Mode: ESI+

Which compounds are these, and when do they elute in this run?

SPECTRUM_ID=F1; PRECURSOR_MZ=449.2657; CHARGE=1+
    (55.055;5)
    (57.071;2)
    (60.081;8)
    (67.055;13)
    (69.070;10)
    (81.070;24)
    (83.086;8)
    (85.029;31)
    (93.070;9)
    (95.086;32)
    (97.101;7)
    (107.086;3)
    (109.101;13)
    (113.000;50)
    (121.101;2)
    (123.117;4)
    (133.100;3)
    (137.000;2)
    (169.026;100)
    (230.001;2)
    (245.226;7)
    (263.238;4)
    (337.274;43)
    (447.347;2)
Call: C22H42O7P+; most likely C22H41O7P as [M+H]+. No structure assigned. Likely class: Glycerophospholipids. (p = 0.92). It comes off at 6.6 min.
Fragment ions: 337.274 = C21H37O3+; 245.226 = C18H29+; 169.026 = C4H10O5P+; 113.000 = CH6O4P+; 109.101 = C8H13+; 97.101 = C7H13+; 95.086 = C7H11+; 93.070 = C7H9+; 85.029 = C4H5O2+; 83.086 = C6H11+; 81.070 = C6H9+; 69.070 = C5H9+; 67.055 = C5H7+; 55.055 = C4H7+
Structure candidates for C22H41O7P [M+H]+, most likely first: 0.44 CCCCCC=CCC=CCCCCCCCC(=O)OCC(O)COP(=O)(O)OC; 0.05 CCCCCC=CCC=CCCCCCCCC(=O)OC(CO)COP(=O)(O)OC (in silico); 0.51 other

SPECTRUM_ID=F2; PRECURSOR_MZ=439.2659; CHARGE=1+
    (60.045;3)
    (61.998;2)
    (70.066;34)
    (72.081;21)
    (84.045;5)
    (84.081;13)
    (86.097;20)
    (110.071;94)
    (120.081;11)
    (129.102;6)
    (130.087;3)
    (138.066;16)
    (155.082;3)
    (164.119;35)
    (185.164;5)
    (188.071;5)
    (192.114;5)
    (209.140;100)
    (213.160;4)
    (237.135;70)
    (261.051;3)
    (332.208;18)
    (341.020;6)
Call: C20H35N6O5+; most likely C20H34N6O5 as [M+H]+. No structure assigned. Likely class: Polypeptides. (p = 0.97). It comes off at 0.9 min.
Fragment ions: 332.208 = C17H26N5O2+; 237.135 = C11H17N4O2+; 213.160 = C11H21N2O2+; 209.140 = C10H17N4O+; 192.114 = C10H14N3O+; 188.071 = C11H10NO2+; 185.164 = C10H21N2O+; 164.119 = C9H14N3+; 138.066 = C6H8N3O+; 129.102 = C6H13N2O+; 120.081 = C8H10N+; 110.071 = C5H8N3+; 86.097 = C5H12N+; 84.081 = C5H10N+; 84.045 = C4H6NO+; 72.081 = C4H10N+; 70.066 = C4H8N+

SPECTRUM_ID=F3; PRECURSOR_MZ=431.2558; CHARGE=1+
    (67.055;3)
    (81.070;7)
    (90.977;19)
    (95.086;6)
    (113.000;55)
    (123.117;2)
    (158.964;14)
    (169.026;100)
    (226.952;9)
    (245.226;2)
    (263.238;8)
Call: Composition C22H40O6P+; not identified further. Another ion of the same compound would help confirm this. (p = 0.94). It comes off at 6.7 min.
Fragment ions: 263.238 = C18H31O+; 169.026 = C4H10O5P+; 113.000 = CH6O4P+; 95.086 = C7H11+; 81.070 = C6H9+

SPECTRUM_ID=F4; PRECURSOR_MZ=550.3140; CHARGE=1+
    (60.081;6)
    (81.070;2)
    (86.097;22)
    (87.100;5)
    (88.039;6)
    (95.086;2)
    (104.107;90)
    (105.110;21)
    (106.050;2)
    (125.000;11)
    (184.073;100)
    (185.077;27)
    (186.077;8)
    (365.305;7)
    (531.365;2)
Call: Composition C26H49NO9P+; not identified further. Likely class: Glycerophospholipids. (p = 0.93). It comes off at 6.6 min.
Fragment ions: 365.305 = C23H41O3+; 184.073 = C5H15NO4P+; 125.000 = C2H6O4P+; 104.107 = C5H14NO+; 88.039 = C3H6NO2+; 86.097 = C5H12N+; 60.081 = C3H10N+

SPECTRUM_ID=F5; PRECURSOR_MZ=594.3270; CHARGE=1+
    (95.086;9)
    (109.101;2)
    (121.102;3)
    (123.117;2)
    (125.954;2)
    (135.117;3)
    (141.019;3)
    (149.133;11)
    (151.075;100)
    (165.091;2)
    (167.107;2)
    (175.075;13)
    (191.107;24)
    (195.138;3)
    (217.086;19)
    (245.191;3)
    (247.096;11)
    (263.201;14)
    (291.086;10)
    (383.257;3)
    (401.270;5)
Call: C31H48NO10+; most likely C31H44O10 as [M+NH4]+. No structure assigned. (p = 0.99). It comes off at 5.6 min.
Fragment ions: 401.270 = C25H37O4+; 291.086 = C15H15O6+; 263.201 = C17H27O2+; 247.096 = C14H15O4+; 217.086 = C13H13O3+; 191.107 = C12H15O2+; 175.075 = C11H11O2+; 151.075 = C9H11O2+; 149.133 = C11H17+; 95.086 = C7H11+

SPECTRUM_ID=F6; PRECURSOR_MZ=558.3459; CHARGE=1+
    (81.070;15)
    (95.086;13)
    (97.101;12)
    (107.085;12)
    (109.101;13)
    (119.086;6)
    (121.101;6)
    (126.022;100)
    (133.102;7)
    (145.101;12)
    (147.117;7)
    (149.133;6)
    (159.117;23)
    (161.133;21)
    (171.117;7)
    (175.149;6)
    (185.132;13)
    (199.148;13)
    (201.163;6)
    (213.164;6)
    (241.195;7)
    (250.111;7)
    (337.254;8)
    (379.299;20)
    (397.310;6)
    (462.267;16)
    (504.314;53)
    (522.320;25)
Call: C29H52NO7S+; most likely C29H51NO7S as [M+H]+. No structure assigned. Likely class: Steroids and steroid derivatives. (p = 0.97). It comes off at 4.4 min.
Fragment ions: 504.314 = C29H46NO4S+ loss of 3 H2O; 462.267 = C26H40NO4S+ loss of C3H12O3; 397.310 = C27H41O2+; 379.299 = C27H39O+; 250.111 = C10H20NO4S+; 241.195 = C18H25+; 213.164 = C16H21+; 201.163 = C15H21+; 199.148 = C15H19+; 185.132 = C14H17+; 175.149 = C13H19+; 171.117 = C13H15+; 161.133 = C12H17+; 159.117 = C12H15+; 149.133 = C11H17+; 147.117 = C11H15+; 145.101 = C11H13+; 133.102 = C10H13+; 126.022 = C2H8NO3S+; 121.101 = C9H13+; 119.086 = C9H11+; 109.101 = C8H13+; 107.085 = C8H11+; 97.101 = C7H13+; 95.086 = C7H11+; 81.070 = C6H9+

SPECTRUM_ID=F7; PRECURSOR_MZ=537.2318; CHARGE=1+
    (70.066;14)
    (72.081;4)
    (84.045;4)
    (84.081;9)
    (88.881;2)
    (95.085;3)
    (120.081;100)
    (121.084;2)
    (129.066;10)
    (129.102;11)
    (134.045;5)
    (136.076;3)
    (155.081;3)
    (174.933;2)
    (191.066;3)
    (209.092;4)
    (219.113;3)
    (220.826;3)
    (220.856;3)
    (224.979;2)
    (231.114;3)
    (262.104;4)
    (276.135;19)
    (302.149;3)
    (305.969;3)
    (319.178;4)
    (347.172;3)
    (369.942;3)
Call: C23H33N6O9+; most likely C23H32N6O9 as [M+H]+. No structure assigned. (p = 0.95). It comes off at 1.2 min.
Fragment ions: 276.135 = C14H18N3O3+; 209.092 = C10H13N2O3+; 134.045 = C4H8NO4+; 129.102 = C6H13N2O+; 129.066 = C5H9N2O2+; 120.081 = C8H10N+; 84.081 = C5H10N+; 84.045 = C4H6NO+; 72.081 = C4H10N+; 70.066 = C4H8N+

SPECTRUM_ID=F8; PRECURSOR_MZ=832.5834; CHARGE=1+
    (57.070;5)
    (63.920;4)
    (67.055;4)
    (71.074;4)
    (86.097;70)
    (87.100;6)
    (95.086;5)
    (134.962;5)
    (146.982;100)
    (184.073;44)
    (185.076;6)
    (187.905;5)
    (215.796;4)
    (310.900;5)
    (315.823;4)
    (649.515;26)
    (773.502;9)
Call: C46H84NNaO8P+; most likely C46H84NO8P as [M+Na]+. No structure assigned. Likely class: Glycerophospholipids. (p = 0.92). It comes off at 8.8 min.
Fragment ions: 146.982 = C2H5NaO4P+; 95.086 = C7H11+; 86.097 = C5H12N+; 57.070 = C4H9+

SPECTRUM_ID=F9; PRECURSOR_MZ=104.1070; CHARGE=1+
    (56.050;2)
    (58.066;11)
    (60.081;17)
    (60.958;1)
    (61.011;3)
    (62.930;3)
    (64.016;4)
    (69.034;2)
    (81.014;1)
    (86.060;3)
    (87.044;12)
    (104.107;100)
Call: Composition C5H14NO+; not identified further. Likely class: Organonitrogen compounds. Possibly formed in the source. (p = 1.00). It comes off at 8.4 min.
Fragment ions: 104.107 = precursor; 60.081 = C3H10N+ loss of C2H4O; 58.066 = C3H8N+ loss of C2H6O; 56.050 = C3H6N+ loss of C2H8O

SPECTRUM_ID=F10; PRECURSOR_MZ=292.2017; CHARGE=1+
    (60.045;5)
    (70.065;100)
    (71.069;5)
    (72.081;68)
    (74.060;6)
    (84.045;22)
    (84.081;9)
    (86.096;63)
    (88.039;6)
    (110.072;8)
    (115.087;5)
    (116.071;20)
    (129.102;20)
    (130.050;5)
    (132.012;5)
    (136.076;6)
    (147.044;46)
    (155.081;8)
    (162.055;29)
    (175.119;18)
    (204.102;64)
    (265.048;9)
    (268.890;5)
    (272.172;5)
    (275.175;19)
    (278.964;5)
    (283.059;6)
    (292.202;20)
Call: Ion formula probably C16H26N3O2+. (p = 0.76). It comes off at 1.0 min.
Fragment ions: 292.202 = precursor; 275.175 = C16H23N2O2+ loss of NH3; 204.102 = C12H14NO2+ loss of C4H12N2; 162.055 = C9H8NO2+; 155.081 = C7H11N2O2+; 147.044 = C9H7O2+; 136.076 = C8H10NO+; 129.102 = C6H13N2O+; 116.071 = C5H10NO2+; 115.087 = C5H11N2O+; 110.072 = C5H8N3+; 88.039 = C3H6NO2+; 86.096 = C5H12N+; 84.081 = C5H10N+; 84.045 = C4H6NO+; 74.060 = C3H8NO+; 72.081 = C4H10N+; 70.065 = C4H8N+; 60.045 = C2H6NO+

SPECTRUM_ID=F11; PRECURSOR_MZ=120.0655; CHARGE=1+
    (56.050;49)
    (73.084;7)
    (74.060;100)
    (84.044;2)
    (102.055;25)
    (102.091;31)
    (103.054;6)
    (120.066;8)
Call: C4H10NO3+; most likely C4H9NO3 as [M+H]+. No structure assigned. Likely class: Carboxylic acids and derivatives. (p = 0.98). It comes off at 9.2 min.
Fragment ions: 120.066 = precursor; 102.055 = C4H8NO2+ loss of H2O; 74.060 = C3H8NO+ loss of CH2O2; 56.050 = C3H6N+ loss of CH2O2 + H2O

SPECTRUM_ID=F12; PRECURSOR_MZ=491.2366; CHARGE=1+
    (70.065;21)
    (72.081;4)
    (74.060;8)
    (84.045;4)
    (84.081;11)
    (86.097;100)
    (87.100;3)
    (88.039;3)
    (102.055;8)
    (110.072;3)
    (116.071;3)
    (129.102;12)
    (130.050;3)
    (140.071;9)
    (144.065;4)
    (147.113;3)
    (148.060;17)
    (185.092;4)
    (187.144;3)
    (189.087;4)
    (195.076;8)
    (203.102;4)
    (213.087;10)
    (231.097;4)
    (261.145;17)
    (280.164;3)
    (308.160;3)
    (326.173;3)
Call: C20H35N4O10+; most likely C20H34N4O10 as [M+H]+. No structure assigned. Likely class: Polypeptides. (p = 0.97). It comes off at 0.7 min.
Fragment ions: 261.145 = C11H21N2O5+; 213.087 = C9H13N2O4+; 195.076 = C9H11N2O3+; 189.087 = C7H13N2O4+; 185.092 = C8H13N2O3+; 148.060 = C5H10NO4+; 144.065 = C6H10NO3+; 140.071 = C7H10NO2+; 129.102 = C6H13N2O+; 102.055 = C4H8NO2+; 86.097 = C5H12N+; 84.081 = C5H10N+; 74.060 = C3H8NO+; 72.081 = C4H10N+; 70.065 = C4H8N+

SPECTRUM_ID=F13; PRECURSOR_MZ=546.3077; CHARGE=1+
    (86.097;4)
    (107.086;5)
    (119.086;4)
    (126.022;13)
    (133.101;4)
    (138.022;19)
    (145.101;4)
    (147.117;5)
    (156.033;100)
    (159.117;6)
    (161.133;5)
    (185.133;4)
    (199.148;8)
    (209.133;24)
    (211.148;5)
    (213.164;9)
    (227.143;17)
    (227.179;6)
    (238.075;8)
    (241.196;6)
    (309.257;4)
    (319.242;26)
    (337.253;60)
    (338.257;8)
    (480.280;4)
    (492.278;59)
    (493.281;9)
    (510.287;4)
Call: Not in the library, but it fragments like Cys-CA (CC(CCC(=O)NC(CS)C(=O)O)C1CCC2C3C(O)CC4CC(O)CCC4(C)C3CC(O)C12C) offset by +34.0055 = +H2O2. That gives C27H47NO8S ([M+H]+). Most simply two hydroxyls across a double bond, position undetermined. The link is tentative. It comes off at 4.1 min.
Fragment ions: 510.287 = C27H44NO6S+ loss of 2 H2O; 492.278 = C27H42NO5S+ loss of 3 H2O; 337.253 = C24H33O+; 319.242 = C24H31+; 241.196 = C18H25+; 238.075 = C8H16NO5S+; 227.179 = C17H23+; 227.143 = C16H19O+; 213.164 = C16H21+; 211.148 = C16H19+; 209.133 = C16H17+; 199.148 = C15H19+; 185.133 = C14H17+; 161.133 = C12H17+; 159.117 = C12H15+; 156.033 = C3H10NO4S+; 147.117 = C11H15+; 145.101 = C11H13+; 133.101 = C10H13+; 119.086 = C9H11+; 107.086 = C8H11+

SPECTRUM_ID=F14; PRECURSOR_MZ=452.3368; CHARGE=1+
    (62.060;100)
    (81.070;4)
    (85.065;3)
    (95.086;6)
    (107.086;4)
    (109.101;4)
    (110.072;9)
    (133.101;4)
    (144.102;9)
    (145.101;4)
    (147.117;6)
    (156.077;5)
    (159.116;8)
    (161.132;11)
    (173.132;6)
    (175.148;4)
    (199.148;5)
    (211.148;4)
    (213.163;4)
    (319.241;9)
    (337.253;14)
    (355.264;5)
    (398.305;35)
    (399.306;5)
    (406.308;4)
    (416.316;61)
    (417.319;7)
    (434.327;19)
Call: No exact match. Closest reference: Ala-aMCA, CC(NC(=O)CCC(C)C1CCC2C3C(O)C(O)C4CC(O)CCC4(C)C3CCC12C)C(=O)O ([M+H]+ 480.3320), shifted by -27.9949 (-CO). Formula C26H45NO5, [M+H]+. The link is tentative. It comes off at 4.1 min.
Fragment ions: 434.327 = C26H44NO4+ loss of H2O; 416.316 = C26H42NO3+ loss of 2 H2O; 398.305 = C26H40NO2+ loss of 3 H2O; 355.264 = C24H35O2+ loss of C2H11NO3; 337.253 = C24H33O+; 319.241 = C24H31+; 213.163 = C16H21+; 211.148 = C16H19+; 199.148 = C15H19+; 175.148 = C13H19+; 173.132 = C13H17+; 161.132 = C12H17+; 159.116 = C12H15+; 147.117 = C11H15+; 145.101 = C11H13+; 144.102 = C7H14NO2+; 133.101 = C10H13+; 109.101 = C8H13+; 107.086 = C8H11+; 95.086 = C7H11+; 85.065 = C5H9O+; 81.070 = C6H9+; 62.060 = C2H8NO+

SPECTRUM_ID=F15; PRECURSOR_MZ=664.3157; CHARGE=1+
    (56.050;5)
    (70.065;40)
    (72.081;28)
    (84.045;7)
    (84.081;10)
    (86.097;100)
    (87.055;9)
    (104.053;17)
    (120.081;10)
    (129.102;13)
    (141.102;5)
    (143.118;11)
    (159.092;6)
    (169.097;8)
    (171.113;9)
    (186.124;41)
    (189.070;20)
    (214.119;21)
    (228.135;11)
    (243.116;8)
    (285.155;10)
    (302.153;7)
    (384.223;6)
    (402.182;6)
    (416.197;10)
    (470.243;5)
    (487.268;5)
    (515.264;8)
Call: C27H50N7O8S2+; most likely C27H49N7O8S2 as [M+H]+. No structure assigned. Likely class: Carboxylic acids and derivatives. (p = 0.90). It comes off at 3.2 min.
Fragment ions: 470.243 = C21H36N5O5S+; 416.197 = C17H30N5O5S+; 402.182 = C16H28N5O5S+; 302.153 = C13H24N3O3S+; 228.135 = C10H18N3O3+; 214.119 = C9H16N3O3+; 186.124 = C8H16N3O2+; 171.113 = C8H15N2O2+; 169.097 = C8H13N2O2+; 159.092 = C10H11N2+; 143.118 = C7H15N2O+; 141.102 = C7H13N2O+; 129.102 = C6H13N2O+; 120.081 = C8H10N+; 104.053 = C4H10NS+; 87.055 = C3H7N2O+; 86.097 = C5H12N+; 84.081 = C5H10N+; 84.045 = C4H6NO+; 72.081 = C4H10N+; 70.065 = C4H8N+; 56.050 = C3H6N+
Structure candidates for C27H49N7O8S2 [M+H]+, most likely first: 0.12 CCC(C)C(NC(=O)CNC(=O)C(N)CCSC)C(=O)NC(CC(N)=O)C(=O)NC(C(=O)NC(CCSC)C(=O)O)C(C)C (in silico); 0.88 other

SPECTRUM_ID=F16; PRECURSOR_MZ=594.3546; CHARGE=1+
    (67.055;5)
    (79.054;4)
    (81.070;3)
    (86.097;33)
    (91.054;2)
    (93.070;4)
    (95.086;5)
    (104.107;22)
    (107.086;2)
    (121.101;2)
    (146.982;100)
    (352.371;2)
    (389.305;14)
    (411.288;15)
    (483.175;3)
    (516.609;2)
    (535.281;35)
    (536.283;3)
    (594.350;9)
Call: Lipid LPC 22:4 (C30H54NO7P, [M+Na]+); chains and positions are not fixed. (p = 0.94). It comes off at 6.4 min.
Fragment ions: 594.350 = precursor; 535.281 = C27H45NaO7P+ loss of C3H9N; 389.305 = C25H41O3+; 146.982 = C2H5NaO4P+; 104.107 = C5H14NO+; 95.086 = C7H11+; 93.070 = C7H9+; 86.097 = C5H12N+; 67.055 = C5H7+

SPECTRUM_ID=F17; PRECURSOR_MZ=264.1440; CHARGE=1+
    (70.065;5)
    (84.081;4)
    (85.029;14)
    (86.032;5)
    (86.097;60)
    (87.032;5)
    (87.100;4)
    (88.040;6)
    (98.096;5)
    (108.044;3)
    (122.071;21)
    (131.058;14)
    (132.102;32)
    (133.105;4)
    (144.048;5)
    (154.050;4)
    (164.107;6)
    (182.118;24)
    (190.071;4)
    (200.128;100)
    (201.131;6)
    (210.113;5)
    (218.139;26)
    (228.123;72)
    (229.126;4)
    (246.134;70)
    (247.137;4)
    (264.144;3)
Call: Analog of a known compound (CC(C)(C)C(N)C(=O)OCC(=O)C(O)C(O)C(O)CO); mass difference -30.0106, -CH2O. So [M+H]+ of C11H21NO6. The link is tentative. It comes off at 0.4 min.
Fragment ions: 264.144 = precursor; 246.134 = C11H20NO5+ loss of H2O; 228.123 = C11H18NO4+ loss of 2 H2O; 218.139 = C10H20NO4+ loss of CH2O2; 210.113 = C11H16NO3+ loss of 3 H2O; 200.128 = C10H18NO3+ loss of CH2O2 + H2O; 182.118 = C10H16NO2+ loss of CH6O4; 164.107 = C10H14NO+; 132.102 = C6H14NO2+; 98.096 = C6H12N+; 86.097 = C5H12N+; 85.029 = C4H5O2+; 84.081 = C5H10N+

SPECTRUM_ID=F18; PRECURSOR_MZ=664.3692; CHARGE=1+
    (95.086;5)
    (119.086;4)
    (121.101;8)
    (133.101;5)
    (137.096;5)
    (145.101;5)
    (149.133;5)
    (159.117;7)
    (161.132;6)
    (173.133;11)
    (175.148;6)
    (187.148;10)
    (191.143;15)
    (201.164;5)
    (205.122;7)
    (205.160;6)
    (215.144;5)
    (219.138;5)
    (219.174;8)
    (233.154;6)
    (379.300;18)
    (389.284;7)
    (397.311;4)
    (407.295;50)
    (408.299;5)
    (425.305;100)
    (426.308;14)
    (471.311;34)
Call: C35H54NO11+; most likely C35H50O11 as [M+NH4]+. No structure assigned. (p = 0.97). It comes off at 5.1 min.
Fragment ions: 471.311 = C29H43O5+; 425.305 = C28H41O3+; 407.295 = C28H39O2+; 397.311 = C27H41O2+; 389.284 = C28H37O+; 379.300 = C27H39O+; 233.154 = C15H21O2+; 219.174 = C15H23O+; 219.138 = C14H19O2+; 215.144 = C15H19O+; 205.160 = C14H21O+; 205.122 = C13H17O2+; 201.164 = C15H21+; 191.143 = C13H19O+; 187.148 = C14H19+; 175.148 = C13H19+; 173.133 = C13H17+; 161.132 = C12H17+; 159.117 = C12H15+; 149.133 = C11H17+; 145.101 = C11H13+; 137.096 = C9H13O+; 133.101 = C10H13+; 121.101 = C9H13+; 119.086 = C9H11+; 95.086 = C7H11+

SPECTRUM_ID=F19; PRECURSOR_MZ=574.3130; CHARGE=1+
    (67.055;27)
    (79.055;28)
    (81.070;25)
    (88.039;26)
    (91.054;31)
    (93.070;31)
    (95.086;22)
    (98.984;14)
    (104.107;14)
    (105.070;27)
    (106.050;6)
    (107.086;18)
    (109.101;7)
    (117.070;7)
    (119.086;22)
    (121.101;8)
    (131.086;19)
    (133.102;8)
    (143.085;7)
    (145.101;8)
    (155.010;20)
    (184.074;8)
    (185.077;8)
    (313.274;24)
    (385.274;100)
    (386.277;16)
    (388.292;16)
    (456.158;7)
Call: Composition C28H49NO9P+; not identified further. Likely class: Glycerophospholipids. (p = 0.98). It comes off at 6.2 min.
Fragment ions: 385.274 = C25H37O3+; 313.274 = C19H37O3+; 184.074 = C5H15NO4P+; 155.010 = C3H8O5P+; 145.101 = C11H13+; 143.085 = C11H11+; 133.102 = C10H13+; 131.086 = C10H11+; 121.101 = C9H13+; 119.086 = C9H11+; 117.070 = C9H9+; 109.101 = C8H13+; 107.086 = C8H11+; 105.070 = C8H9+; 98.984 = H4O4P+; 95.086 = C7H11+; 93.070 = C7H9+; 91.054 = C7H7+; 81.070 = C6H9+; 79.055 = C6H7+; 67.055 = C5H7+

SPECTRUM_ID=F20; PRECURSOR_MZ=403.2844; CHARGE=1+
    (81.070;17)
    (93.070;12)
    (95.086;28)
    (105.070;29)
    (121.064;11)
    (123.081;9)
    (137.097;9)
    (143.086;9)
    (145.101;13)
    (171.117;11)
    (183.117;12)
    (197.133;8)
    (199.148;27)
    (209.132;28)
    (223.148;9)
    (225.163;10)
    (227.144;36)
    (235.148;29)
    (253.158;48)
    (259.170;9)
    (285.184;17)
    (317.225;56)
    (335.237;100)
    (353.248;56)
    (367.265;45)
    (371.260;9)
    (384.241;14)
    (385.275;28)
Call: Composition C25H39O4+; not identified further. Likely class: Steroids and steroid derivatives. (p = 0.99). It comes off at 5.4 min.
Fragment ions: 385.275 = C25H37O3+ loss of H2O; 367.265 = C25H35O2+ loss of 2 H2O; 353.248 = C24H33O2+ loss of CH6O2; 335.237 = C24H31O+ loss of CH8O3; 317.225 = C24H29+ loss of CH10O4; 285.184 = C19H25O2+; 259.170 = C17H23O2+; 227.144 = C16H19O+; 225.163 = C17H21+; 209.132 = C16H17+; 199.148 = C15H19+; 197.133 = C15H17+; 183.117 = C14H15+; 171.117 = C13H15+; 145.101 = C11H13+; 143.086 = C11H11+; 123.081 = C8H11O+; 121.064 = C8H9O+; 105.070 = C8H9+; 95.086 = C7H11+; 93.070 = C7H9+; 81.070 = C6H9+

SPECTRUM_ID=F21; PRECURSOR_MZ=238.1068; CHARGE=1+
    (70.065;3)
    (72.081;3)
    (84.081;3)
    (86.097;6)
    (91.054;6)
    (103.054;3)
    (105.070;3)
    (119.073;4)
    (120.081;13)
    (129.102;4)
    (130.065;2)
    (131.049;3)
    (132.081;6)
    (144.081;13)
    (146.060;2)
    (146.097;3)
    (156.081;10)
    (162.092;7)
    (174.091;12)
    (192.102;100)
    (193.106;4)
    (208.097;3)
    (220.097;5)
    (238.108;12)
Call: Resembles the [M+H]+ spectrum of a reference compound (O=C(O)C(Cc1ccccc1)NCC(O)CO, m/z 240.1230); the precursor differs by -H2. Likely C12H15NO4, observed as [M+H]+. Most simply two fewer hydrogens (one more ring or double bond), position undetermined. Treat the relationship as a lead only. It comes off at 0.5 min.
Fragment ions: 238.108 = precursor; 220.097 = C12H14NO3+ loss of H2O; 192.102 = C11H14NO2+ loss of CH2O2; 174.091 = C11H12NO+ loss of CH2O2 + H2O; 156.081 = C11H10N+ loss of CH6O4; 146.097 = C10H12N+ loss of C2H4O4; 144.081 = C10H10N+ loss of C2H6O4; 132.081 = C9H10N+; 131.049 = C9H7O+; 130.065 = C9H8N+; 120.081 = C8H10N+; 105.070 = C8H9+; 103.054 = C8H7+; 91.054 = C7H7+

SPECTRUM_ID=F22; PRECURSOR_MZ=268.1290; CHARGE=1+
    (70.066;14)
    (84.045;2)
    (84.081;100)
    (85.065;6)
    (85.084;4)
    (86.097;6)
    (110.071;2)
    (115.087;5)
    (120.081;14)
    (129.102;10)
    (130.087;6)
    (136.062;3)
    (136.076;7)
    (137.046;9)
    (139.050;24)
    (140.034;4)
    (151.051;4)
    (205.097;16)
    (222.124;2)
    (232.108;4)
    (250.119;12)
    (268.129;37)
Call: C12H18N3O4+; most likely C12H17N3O4 as [M+H]+. No structure assigned. Likely class: Carboxylic acids and derivatives. (p = 0.97). It comes off at 0.7 min.
Fragment ions: 268.129 = precursor; 250.119 = C12H16N3O3+ loss of H2O; 205.097 = C11H13N2O2+ loss of CH5NO2; 151.051 = C7H7N2O2+; 139.050 = C6H7N2O2+; 136.076 = C8H10NO+; 130.087 = C6H12NO2+; 129.102 = C6H13N2O+; 120.081 = C8H10N+; 115.087 = C5H11N2O+; 86.097 = C5H12N+; 85.065 = C5H9O+; 84.081 = C5H10N+; 70.066 = C4H8N+
Structure candidates for C12H17N3O4 [M+H]+, most likely first: 0.18 NCCCCC(NC(=O)c1ccc[nH]c1=O)C(=O)O (in silico); 0.04 NCCCCC(NC(=O)c1ncccc1O)C(=O)O (in silico); 0.78 other

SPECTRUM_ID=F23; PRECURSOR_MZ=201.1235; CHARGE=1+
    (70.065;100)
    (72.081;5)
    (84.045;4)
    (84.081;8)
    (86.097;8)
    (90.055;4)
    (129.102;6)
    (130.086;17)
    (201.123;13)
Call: Composition C9H17N2O3+; not identified further. (p = 0.99). It comes off at 0.4 min.
Fragment ions: 201.123 = precursor; 130.086 = C6H12NO2+ loss of C3H5NO; 129.102 = C6H13N2O+ loss of C3H4O2; 86.097 = C5H12N+; 84.081 = C5H10N+; 84.045 = C4H6NO+; 72.081 = C4H10N+; 70.065 = C4H8N+

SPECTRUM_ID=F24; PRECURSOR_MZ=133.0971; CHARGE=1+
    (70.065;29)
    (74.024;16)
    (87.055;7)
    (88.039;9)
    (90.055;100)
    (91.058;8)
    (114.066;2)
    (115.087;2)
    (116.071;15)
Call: C5H13N2O2+; most likely C5H12N2O2 as [M+H]+. No structure assigned. Likely class: Carboxylic acids and derivatives. (p = 0.77). It comes off at 0.2 min.
Fragment ions: 116.071 = C5H10NO2+ loss of NH3; 90.055 = C3H8NO2+ loss of C2H5N; 88.039 = C3H6NO2+ loss of C2H7N; 87.055 = C3H7N2O+ loss of C2H6O; 74.024 = C2H4NO2+ loss of C3H9N; 70.065 = C4H8N+ loss of CH5NO2
